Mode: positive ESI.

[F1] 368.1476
vs (>50%):
277.0847 [C18H13O3+ loss of C3H9NO2]
s (20-50%):
278.0897 / 294.1121 [C18H16NO3+ loss of C3H6O2]
m (5-20%):
167.1059 [C10H15O2+] / 247.0746 [C17H11O2+ loss of C4H11NO3] / 269.1883 / 287.1992 / 295.1171 / 309.1111 [C19H17O4+ loss of C2H5NO] / 333.2027
Annotation: Ion C21H22NO5+, likely [M+H]+ of C21H21NO5; structure open. Class: Aporphines. Retention 531 s.

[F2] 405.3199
vs (>50%):
67.0547 [C5H7+] / 81.0701 [C6H9+] / 93.0701 [C7H9+] / 95.0857 [C7H11+] / 107.0855 [C8H11+] / 109.1011 [C8H13+] / 121.1011 [C9H13+] / 135.1162 [C10H15+] / 149.1320 [C11H17+] / 333.2764
Annotation: Ion C22H45O6+, likely [M+H]+ of C22H44O6; structure open. Class: Fatty Acyls. Retention 511 s.
Ranked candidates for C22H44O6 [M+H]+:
  3,5,10,14,15-pentahydroxy-12,16-dimethylicosan-2-one, CCCCC(C)C(O)C(O)CC(C)CC(O)CCCCC(O)CC(O)C(C)=O, p=0.11
  9,10,12,13-tetrahydroxydocosanoic acid, CCCCCCCCCC(O)C(O)CC(O)C(O)CCCCCCCC(=O)O, p=0.06
  CCCCCCCC(O)C(O)CCC(O)C(O)CCCCCCCCC(=O)O (in silico), p=0.05
  not listed, p=0.78

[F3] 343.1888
vs (>50%):
225.1267 [C16H17O+ loss of C5H10O3] / 283.1682 [C19H23O2+ loss of C2H4O2]
m (5-20%):
226.1294 / 229.1219 [C15H17O2+ loss of C6H10O2] / 231.0648 [C13H11O4+ loss of C8H16] / 265.1576 [C19H21O+ loss of C2H6O3] / 279.1362 / 284.1719 / 297.1472 [C19H21O3+ loss of C2H6O] / 325.1788 [C21H25O3+ loss of H2O]
Annotation: Ion formula C21H27O4+; adduct and structure open. Class: Prenol lipids. Retention 530 s.

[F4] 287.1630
vs (>50%):
109.1012 [C8H13+ loss of C10H10O3] / 131.0851 [C10H11+ loss of C8H12O3] / 241.1579 [C17H21O+ loss of CH2O2]
s (20-50%):
69.0704 [C5H9+] / 85.0650 [C5H9O+] / 107.0856 [C8H11+ loss of C10H12O3] / 111.1166 [C8H15+ loss of C10H8O3] / 119.0854 [C9H11+ loss of C9H12O3] / 145.1003 [C11H13+ loss of C7H10O3] / 147.1162 [C11H15+ loss of C7H8O3]
Annotation: Ion formula C18H23O3+; adduct and structure open. Retention 497 s.

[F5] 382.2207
vs (>50%):
283.1687 [C19H23O2+ loss of CH9NO4] / 301.1793 [C19H25O3+ loss of CH7NO3] / 347.1833
s (20-50%):
223.1459 / 241.1572 / 255.1742 [C18H23O+ loss of C2H9NO5] / 257.1524 [C17H21O2+ loss of C3H11NO4] / 301.1427 [C18H21O4+ loss of C2H11NO2] / 319.1884 / 329.1736 [C20H25O4+ loss of 2 H2O + NH3]
Annotation: Ion C20H32NO6+, likely [M+NH4]+ of C20H28O6; structure open. Retention 494 s.

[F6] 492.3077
vs (>50%):
104.1071 [C5H14NO+] / 184.0729 [C5H15NO4P+]
m (5-20%):
86.0967 [C5H12N+]
w (<5%):
124.9996 / 185.0763
Annotation: Lipid: LPC 16:2 (C24H46NO7P, [M+H]+). Retention 524 s.

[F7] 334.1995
vs (>50%):
253.1579 [C18H21O+ loss of CH7NO3] / 299.1631 [C19H23O3+ loss of H2O + NH3] / 317.1729
s (20-50%):
189.0903 [C12H13O2+ loss of C7H15NO2] / 211.1477 [C16H19+ loss of C3H9NO4] / 269.1890
m (5-20%):
171.1159 [C13H15+ loss of C6H13NO4] / 189.0543 [C11H9O3+ loss of C8H19NO] / 287.2000 / 315.1925
Annotation: Ion C19H28NO4+, likely [M+NH4]+ of C19H24O4; structure open. Retention 510 s.
Ranked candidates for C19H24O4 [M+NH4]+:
  CC(=O)c1ccc2c(c1)C(O)CC1C(C)(C(=O)O)CCCC21C, p=0.35
  not listed, p=0.65

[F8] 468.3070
vs (>50%):
104.1070 [C5H14NO+] / 184.0727 [C5H15NO4P+]
m (5-20%):
86.0967 [C5H12N+]
w (<5%):
185.0758 / 285.2408
Annotation: [M+H]+ of LPC 14:0, C22H46NO7P (rule-based lipid annotation). Retention 527 s.

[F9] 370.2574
vs (>50%):
211.1477 / 253.1945 [C19H25+ loss of CH11NO5] / 271.2056 [C19H27O+ loss of CH9NO4] / 317.2090
s (20-50%):
123.1167 [C9H15+] / 201.1634 [C15H21+ loss of C5H15NO5] / 209.1162 [C12H17O3+ loss of C8H19NO2] / 271.1696 [C18H23O2+ loss of C2H13NO3] / 289.2164 [C19H29O2+ loss of CH7NO3] / 299.1994 [C20H27O2+ loss of H9NO3]
Annotation: Ion C20H36NO5+, likely [M+NH4]+ of C20H32O5; structure open. Retention 500 s.

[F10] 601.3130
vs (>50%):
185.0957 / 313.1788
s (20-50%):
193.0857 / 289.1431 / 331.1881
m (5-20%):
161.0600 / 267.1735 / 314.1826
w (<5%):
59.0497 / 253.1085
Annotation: Not annotated. Retention 515 s.

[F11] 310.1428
vs (>50%):
219.0799 [C16H11O+ loss of C3H9NO2] / 236.1061 [C16H14NO+ loss of C3H6O2]
s (20-50%):
251.1060 [C17H15O2+ loss of C2H5NO]
m (5-20%):
153.0902 [C9H13O2+ loss of C10H7NO] / 191.0845 [C15H11+ loss of C4H9NO3] / 218.0960 [C16H12N+ loss of C3H8O3] / 220.0831 / 237.1092 / 278.1166 [C18H16NO2+ loss of CH4O]
w (<5%):
247.1695
Annotation: Ion C19H20NO3+, likely [M+H]+ of C19H19NO3; structure open. Retention 511 s.

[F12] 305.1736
vs (>50%):
69.0704 [C5H9+] / 111.1169 [C8H15+ loss of C10H10O4] / 241.1578 [C17H21O+ loss of CH2O2 + H2O]
s (20-50%):
131.0853 [C10H11+ loss of C8H14O4] / 225.1266 [C16H17O+ loss of C2H8O3]
m (5-20%):
199.1114 [C14H15O+ loss of C4H10O3] / 223.1484 [C17H19+ loss of CH6O4] / 242.1607 / 259.1687 [C17H23O2+ loss of CH2O2] / 286.2194
Annotation: Ion formula C18H25O4+; adduct and structure open. Retention 497 s.

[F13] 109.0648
vs (>50%):
109.0648 [precursor]
m (5-20%):
67.0547 [C5H7+ loss of C2H2O] / 79.0546 [C6H7+ loss of CH2O] / 81.0702 [C6H9+ loss of CO] / 91.0545 [C7H7+ loss of H2O] / 94.0415 [C6H6O+•] / 107.0492
w (<5%):
65.0390 [C5H5+ loss of C2H4O] / 81.0338 [C5H5O+ loss of C2H4] / 87.0042
Annotation: Ion formula C7H9O+; adduct and structure open. Retention 509 s.

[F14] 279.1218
vs (>50%):
149.0229 [C8H5O3+ loss of C7H14O2]
m (5-20%):
57.0705 [C4H9+] / 204.0774 [C12H12O3+•] / 219.1008 [C13H15O3+ loss of C2H4O2] / 231.1008 [C14H15O3+ loss of CH4O2]
w (<5%):
150.0263 / 188.0825
Annotation: Ion C15H19O5+, likely [M+H]+ of C15H18O5; structure open. Class: Benzene and substituted derivatives. Retention 526 s.

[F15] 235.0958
vs (>50%):
193.0853 [C11H13O3+ loss of C2H2O] / 217.1060
s (20-50%):
101.0598 [C5H9O2+ loss of C8H6O2] / 107.0857 [C8H11+ loss of C5H4O4] / 155.0695 [C8H11O3+ loss of C5H4O] / 159.0647 [C7H11O4+ loss of C6H4] / 173.0799 / 175.0745 [C11H11O2+ loss of C2H4O2] / 217.1579
m (5-20%):
109.1013
Annotation: Ion formula C13H15O4+; adduct and structure open. Retention 509 s.

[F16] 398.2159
vs (>50%):
363.1785 [C20H27O6+ loss of H2O + NH3]
s (20-50%):
274.1424 / 299.1636 [C19H23O3+ loss of CH9NO4] / 317.1737 [C19H25O4+ loss of CH7NO3] / 345.1675
m (5-20%):
268.2623 / 271.1682 [C18H23O2+ loss of C2H9NO5] / 289.1798 [C18H25O3+ loss of C2H7NO4] / 335.1832 / 364.1821
Annotation: Ion C20H32NO7+, likely [M+NH4]+ of C20H28O7; structure open. Retention 483 s.

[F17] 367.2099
vs (>50%):
107.0856 [C8H11+] / 149.0958 [C10H13O+] / 285.1836 [C19H25O2+ loss of CH6O4] / 303.1933
s (20-50%):
167.1062 [C10H15O2+] / 267.1747 [C19H23O+ loss of CH8O5] / 269.1887 [C19H25O+ loss of CH6O5] / 286.1888 / 287.2002 [C19H27O2+ loss of CH4O4] / 331.1887 [C20H27O4+ loss of 2 H2O]
Annotation: Ion formula C20H31O6+; adduct and structure open. Retention 516 s.

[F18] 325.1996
vs (>50%):
215.1423 [C15H19O+ loss of C3H10O4] / 217.1582 [C15H21O+ loss of C3H8O4] / 261.1480 [C16H21O3+ loss of C2H8O2]
s (20-50%):
197.1317 [C15H17+ loss of C3H12O5] / 243.1375 [C16H19O2+ loss of C2H10O3] / 245.1529 [C16H21O2+ loss of C2H8O3] / 289.1779
m (5-20%):
107.0855 [C8H11+] / 219.1383 [C14H19O2+ loss of C4H10O3] / 307.1526
Annotation: Ion formula C18H29O5+; adduct and structure open. Retention 490 s.

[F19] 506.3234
vs (>50%):
104.1071 [C5H14NO+] / 184.0728 [C5H15NO4P+]
m (5-20%):
86.0967 [C5H12N+]
w (<5%):
185.0768
Annotation: Level 3: LPC 17:2 | C25H48NO7P | [M+H]+. Retention 539 s.

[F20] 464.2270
vs (>50%):
181.0855 [C10H13O3+] / 219.1011 [C13H15O3+]
s (20-50%):
81.0339 [C5H5O+] / 204.0777 [C12H12O3+•] / 231.1010 [C14H15O3+]
m (5-20%):
207.1011 [C12H15O3+] / 220.1044 / 233.1164 [C14H17O3+] / 249.1117 [C14H17O4+] / 358.1397
Annotation: [M+NH4]+, C24H30O8, COc1cc(C2OCC3C(c4cc(OC)c(OC)c(OC)c4)OCC23)cc(OC)c1OC, epiyangambin [level 2]. (Furanoid lignans). Retention 526 s.

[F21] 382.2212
vs (>50%):
255.1739 [C18H23O+ loss of C2H9NO5] / 257.1880 / 273.1847 [C18H25O2+ loss of C2H7NO4] / 283.1673 / 301.1787 [C19H25O3+ loss of CH7NO3] / 319.1886
s (20-50%):
133.1016 [C10H13+] / 269.1909 [C19H25O+ loss of CH7NO5] / 277.1437 [C16H21O4+ loss of C4H11NO2] / 341.1719
Annotation: Ion C20H32NO6+, likely [M+NH4]+ of C20H28O6; structure open. Retention 520 s.
Ranked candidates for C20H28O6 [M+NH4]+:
  C=C1CC2(C=O)CC1(O)CCC2C1(C)CCCC(C)(C(=O)O)C1C(=O)O, p=0.09
  C=C1CCC2C(C)(C(=O)O)CCCC2(C)C1CCC(=CC(=O)O)C(=O)O, p=0.04
  not listed, p=0.87

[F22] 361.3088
vs (>50%):
81.0702 [C6H9+] / 93.0702 [C7H9+] / 95.0857 [C7H11+] / 107.0855 [C8H11+] / 121.1010 [C9H13+] / 135.1164 [C10H15+] / 361.3073 [precursor]
s (20-50%):
67.0547 [C5H7+] / 79.0546 [C6H7+] / 109.1011 [C8H13+]
Annotation: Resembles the [M+H-H2O]+ spectrum of FA 20:3;O (m/z 305.2475); the precursor differs by +C4H8. Ion formula C24H41O2+. Probably C4H8 more (longer chain); the site is not known. Treat the relationship as a lead only. Retention 531 s.

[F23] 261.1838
vs (>50%):
131.0851 [C10H11+ loss of C7H14O2] / 133.1007 [C10H13+ loss of C7H12O2] / 145.0644 [C10H9O+ loss of C7H16O] / 145.1009 [C11H13+ loss of C6H12O2] / 149.0958 [C10H13O+ loss of C7H12O] / 171.0795 / 183.1162 [C14H15+ loss of C3H10O2] / 225.1630 [C17H21+ loss of 2 H2O] / 243.1737 [C17H23O+ loss of H2O]
s (20-50%):
215.1427 [C15H19O+ loss of C2H6O]
Annotation: Ion C17H25O2+, likely [M+H]+ of C17H24O2; structure open. Retention 498 s.

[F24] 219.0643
vs (>50%):
219.0646 [precursor]
s (20-50%):
191.0698 [C11H11O3+ loss of CO] / 201.0540 [C12H9O3+ loss of H2O]
m (5-20%):
163.0747 [C10H11O2+ loss of C2O2] / 173.0594 [C11H9O2+ loss of CH2O2] / 189.0906 / 201.0904
w (<5%):
159.0798 / 174.0666 [C11H10O2+•] / 177.0172 [C9H5O4+ loss of C3H6]
Annotation: Ion formula C12H11O4+; adduct and structure open. Retention 483 s.

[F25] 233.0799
vs (>50%):
191.0695 [C11H11O3+ loss of C2H2O] / 233.0800 [precursor]
m (5-20%):
81.0700 [C6H9+ loss of C7H4O4] / 109.1010 / 145.1003 [C11H13+ loss of C2O4] / 155.0697 / 173.0802 / 215.1272 / 217.1059
w (<5%):
133.1006 [C10H13+ loss of C3O4]
Annotation: Ion C13H13O4+, likely [M+H]+ of C13H12O4; structure open. Retention 484 s.

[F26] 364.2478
vs (>50%):
269.1891 [C19H25O+ loss of C2H9NO3] / 311.1995 [C21H27O2+ loss of 2 H2O + NH3]
s (20-50%):
329.2095 [C21H29O3+ loss of H2O + NH3]
m (5-20%):
147.0438 [C9H7O2+] / 189.0910 [C12H13O2+ loss of C9H21NO2] / 211.1480 / 251.1773 / 270.1929 / 301.1797 [C19H25O3+ loss of C2H9NO] / 312.2033
Annotation: Ion C21H34NO4+, likely [M+NH4]+ of C21H30O4; structure open. Retention 529 s.
Ranked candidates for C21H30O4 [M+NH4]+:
  Methyl 7,15-dihydroxydehydroabietate, COC(=O)C1(C)CCCC2(C)c3ccc(C(C)(C)O)cc3C(O)CC12, p=0.15
  not listed, p=0.85

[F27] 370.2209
vs (>50%):
243.1735 [C17H23O+ loss of C2H9NO5] / 245.1892 [C17H25O+ loss of C2H7NO5] / 289.1788 [C18H25O3+ loss of CH7NO3]
s (20-50%):
253.1941 / 271.1691 [C18H23O2+ loss of CH9NO4] / 271.2053 / 335.1832
m (5-20%):
261.1844 [C17H25O2+ loss of C2H7NO4] / 307.1884 / 317.2105
Annotation: Ion C19H32NO6+, likely [M+NH4]+ of C19H28O6; structure open. Retention 504 s.

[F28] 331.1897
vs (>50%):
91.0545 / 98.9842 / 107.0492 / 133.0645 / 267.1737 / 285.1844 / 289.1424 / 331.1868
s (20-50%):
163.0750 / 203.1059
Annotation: Unknown. Retention 498 s.

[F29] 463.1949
vs (>50%):
181.0854 [C10H13O3+] / 195.0645 [C10H11O4+] / 247.0958 [C14H15O4+]
s (20-50%):
166.0618 [C9H10O3+•]
m (5-20%):
202.0989 [C13H14O2+•] / 233.1171 [C14H17O3+] / 235.0954 [C13H15O4+] / 277.1060 [C15H17O5+ loss of C9H14O4] / 384.1561 [C22H24O6+•] / 445.1844 [C24H29O8+ loss of H2O]
Annotation: Ion C24H31O9+, likely [M+H]+ of C24H30O9; structure open. Class: Furanoid lignans. Retention 510 s.
Ranked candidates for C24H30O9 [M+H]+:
  COc1cc(C(=O)C2COC(c3cc(OC)c(OC)c(OC)c3)C2CO)cc(OC)c1OC, p=0.23
  COc1cc(C(=O)C2COCC2C(O)c2cc(OC)c(OC)c(OC)c2)cc(OC)c1OC, p=0.06
  COc1cc(C2OCC3C2COC3(O)c2cc(OC)c(OC)c(OC)c2)cc(OC)c1OC (in silico), p=0.04
  not listed, p=0.67

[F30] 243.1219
vs (>50%):
133.1006 [C10H13+ loss of C2H6O5] / 155.0484 [C11H7O+ loss of CH12O4] / 161.0954 [C11H13O+ loss of CH6O4]
s (20-50%):
81.0703 [C6H9+ loss of C6H10O5] / 93.0702 [C7H9+ loss of C5H10O5] / 95.0856 [C7H11+ loss of C5H8O5] / 99.0079 [C4H3O3+ loss of C8H16O2] / 131.0852 [C10H11+ loss of C2H8O5] / 145.1010 [C11H13+ loss of CH6O5] / 179.1060 [C11H15O2+ loss of CH2O2 + H2O]
Annotation: Ion C12H19O5+, likely [M+H]+ of C12H18O5; structure open. Retention 496 s.

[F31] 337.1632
vs (>50%):
127.1114 [C8H15O+] / 227.1418 / 229.1590 [C16H21O+ loss of C2H4O5] / 245.1526 [C16H21O2+ loss of C2H4O4] / 255.1370 [C17H19O2+ loss of CH6O4] / 273.1484 [C17H21O3+ loss of CH2O2 + H2O] / 301.1424 [C18H21O4+ loss of 2 H2O] / 319.1527 [C18H23O5+ loss of H2O]
s (20-50%):
109.1013 [C8H13+] / 291.1590 [C17H23O4+ loss of CH2O2]
Annotation: Ion C18H25O6+, likely [M+H]+ of C18H24O6; structure open. Retention 486 s.

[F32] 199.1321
vs (>50%):
69.0704 [C5H9+ loss of C6H10O3] / 158.1534
s (20-50%):
74.0969 / 111.1168 [C8H15+ loss of C3H4O3]
m (5-20%):
55.0549 [C4H7+ loss of C7H12O3] / 83.0859 [C6H11+ loss of C5H8O3] / 96.9610 / 97.1011 [C7H13+ loss of C4H6O3] / 114.9712 / 128.9504
Annotation: Ion formula C11H19O3+; adduct and structure open. Retention 521 s.

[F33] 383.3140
vs (>50%):
81.0702 [C6H9+] / 95.0857 [C7H11+] / 107.0857 [C8H11+] / 121.1014 [C9H13+] / 167.1062 [C10H15O2+] / 303.1933
s (20-50%):
109.1013 [C8H13+] / 149.0958 [C10H13O+] / 293.1170 / 347.2946 [C23H39O2+ loss of 2 H2O]
Annotation: Ion formula C23H43O4+; adduct and structure open. Retention 522 s.

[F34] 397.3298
vs (>50%):
81.0703 [C6H9+] / 95.0857 [C7H11+] / 109.1012 [C8H13+] / 121.1011 [C9H13+] / 135.1163 [C10H15+] / 361.3083 [C24H41O2+ loss of 2 H2O]
s (20-50%):
57.0705 [C4H9+] / 67.0548 [C5H7+] / 107.0855 [C8H11+] / 149.1321 [C11H17+]
Annotation: Ion formula C24H45O4+; adduct and structure open. Retention 530 s.

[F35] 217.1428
vs (>50%):
97.1013 [C7H13+ loss of C4H8O4] / 125.0958 [C8H13O+ loss of C3H8O3]
s (20-50%):
69.0704 [C5H9+ loss of C6H12O4] / 107.0855 [C8H11+ loss of C3H10O4] / 135.0800 [C9H11O+ loss of C2H10O3] / 155.0697 [C8H11O3+ loss of C3H10O]
m (5-20%):
79.0546 [C6H7+ loss of C5H14O4] / 83.0859 [C6H11+ loss of C5H10O4] / 153.0904 [C9H13O2+ loss of C2H8O2] / 173.0802 [C8H13O4+ loss of C3H8]
Annotation: Ion formula C11H21O4+; adduct and structure open. Retention 519 s.

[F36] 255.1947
vs (>50%):
111.0805 [C7H11O+ loss of C8H16O2]
s (20-50%):
81.0703 [C6H9+ loss of C9H18O3] / 83.0495 [C5H7O+ loss of C10H20O2] / 85.0651 [C5H9O+ loss of C10H18O2] / 93.0702 [C7H9+ loss of C8H18O3] / 95.0859 [C7H11+ loss of C8H16O3] / 121.1013 [C9H13+ loss of C6H14O3] / 125.0964 [C8H13O+ loss of C7H14O2] / 163.0749 / 237.1844 [C15H25O2+ loss of H2O]
Annotation: Ion formula C15H27O3+; adduct and structure open. Retention 513 s.

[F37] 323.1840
vs (>50%):
213.1633 [C16H21+ loss of C2H6O5] / 259.1688 [C17H23O2+ loss of CH2O2 + H2O]
s (20-50%):
173.1322 [C13H17+ loss of C5H10O5] / 231.1744 [C16H23O+ loss of C2H4O4] / 241.1585 [C17H21O+ loss of CH6O4] / 261.1487 [C16H21O3+ loss of C2H6O2] / 264.1014 / 277.1794 [C17H25O3+ loss of CH2O2] / 287.1631 [C18H23O3+ loss of 2 H2O] / 305.1740 [C18H25O4+ loss of H2O]
Annotation: Ion C18H27O5+, likely [M+H]+ of C18H26O5; structure open. Retention 509 s.

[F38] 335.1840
vs (>50%):
189.0906 [C12H13O2+ loss of C7H14O3] / 317.1732 [C19H25O4+ loss of H2O]
s (20-50%):
243.1736 [C17H23O+ loss of C2H4O4] / 271.1694 [C18H23O2+ loss of CH2O2 + H2O] / 318.1756
m (5-20%):
95.0857 [C7H11+] / 225.1638 [C17H21+ loss of C2H6O5] / 253.1584 [C18H21O+ loss of CH6O4] / 289.1796 [C18H25O3+ loss of CH2O2] / 299.1638 [C19H23O3+ loss of 2 H2O]
Annotation: Ion formula C19H27O5+; adduct and structure open. Retention 507 s.

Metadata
Organisms in the study include: Bacteria, Fungi
Instrument: Q Exactive Plus
Preparation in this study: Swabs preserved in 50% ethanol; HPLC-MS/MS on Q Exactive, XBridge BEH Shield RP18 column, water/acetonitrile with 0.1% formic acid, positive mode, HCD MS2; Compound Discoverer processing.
Material: building material coupon swab
Setting: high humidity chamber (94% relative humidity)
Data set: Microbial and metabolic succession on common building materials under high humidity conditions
Keywords: metabolomics, built environment
